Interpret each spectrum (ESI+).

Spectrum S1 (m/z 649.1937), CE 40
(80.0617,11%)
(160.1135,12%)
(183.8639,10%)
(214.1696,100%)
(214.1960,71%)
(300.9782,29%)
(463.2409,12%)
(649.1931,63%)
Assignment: No annotation. Retention 3.0 min.

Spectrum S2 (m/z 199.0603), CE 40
(74.0970,4%)
(95.0495,19%) <C6H7O+>
(123.0442,15%) <C7H7O2+>
(125.0235,8%) <C6H5O3+>
(140.0466,100%) <C7H8O3+•>
(155.0702,27%) <C8H11O3+>
(159.0131,5%)
(167.0339,3%) <C8H7O4+>
(181.0496,6%) <C9H9O4+>
(199.0604,5%) <C9H11O5+ precursor>
Assignment: Syringic acid, C9H10O5, [M+H]+, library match (level 2). SMILES COc1cc(C(=O)O)cc(OC)c1O. Retention 3.0 min.

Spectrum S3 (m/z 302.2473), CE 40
(159.9567,4%)
(164.1074,14%) <C10H14NO+>
(220.1710,13%) <C14H22NO+>
(302.2475,100%) <C20H32NO+ precursor>
Assignment: The ion is C20H32NO+. Retention 3.0 min.

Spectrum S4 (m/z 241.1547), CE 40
(58.0659,8%) <C3H8N+>
(70.0658,1%) <C4H8N+>
(84.0813,5%) <C5H10N+>
(98.0967,1%) <C6H12N+>
(128.1071,2%) <C7H14NO+>
(144.1017,1%) <C7H14NO2+>
(183.9121,3%)
(196.0971,5%) <C10H14NO3+>
(227.9382,1%)
(241.1544,100%) <C12H21N2O3+ precursor>
Assignment: The ion is C12H21N2O3+. Likely class: Carboxylic acids and derivatives. Retention 3.0 min.
Structure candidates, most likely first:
  N,N-dimethyl-prolyl-proline, C[N+]1(C)CCCC1C(=O)N1CCCC1C(=O)O as [M]+ 0.30
  CN(C)CCC=CC(=O)N1CCCC1C(=O)O as [M+H]+ (in silico) 0.03
  not listed 0.67

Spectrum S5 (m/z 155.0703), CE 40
(53.0394,13%) <C4H5+>
(67.0549,8%) <C5H7+>
(95.0495,100%) <C6H7O+>
(106.9439,22%)
(108.9595,15%)
(113.0191,9%)
(123.0442,89%) <C7H7O2+>
(127.0392,9%) <C6H7O3+>
(140.0468,39%) <C7H8O3+•>
(155.0702,21%) <C8H11O3+ precursor>
Assignment: The ion is C8H11O3+. May be an in-source fragment. Retention 3.0 min.

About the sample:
Organism or sample type: Triticum aestivum
MS platform: Thermo Q Exactive HF-X Orbitrap
Strain: Zhengmai 7698
Method: positive polarity, C18
Material: grain
Extract: 80% methanol
Run details: chromatography: Reversed phase; Thermo Hypersil GOLD C18 (100 x 2.1mm, 1.9um); sample source: wheat grains
Study: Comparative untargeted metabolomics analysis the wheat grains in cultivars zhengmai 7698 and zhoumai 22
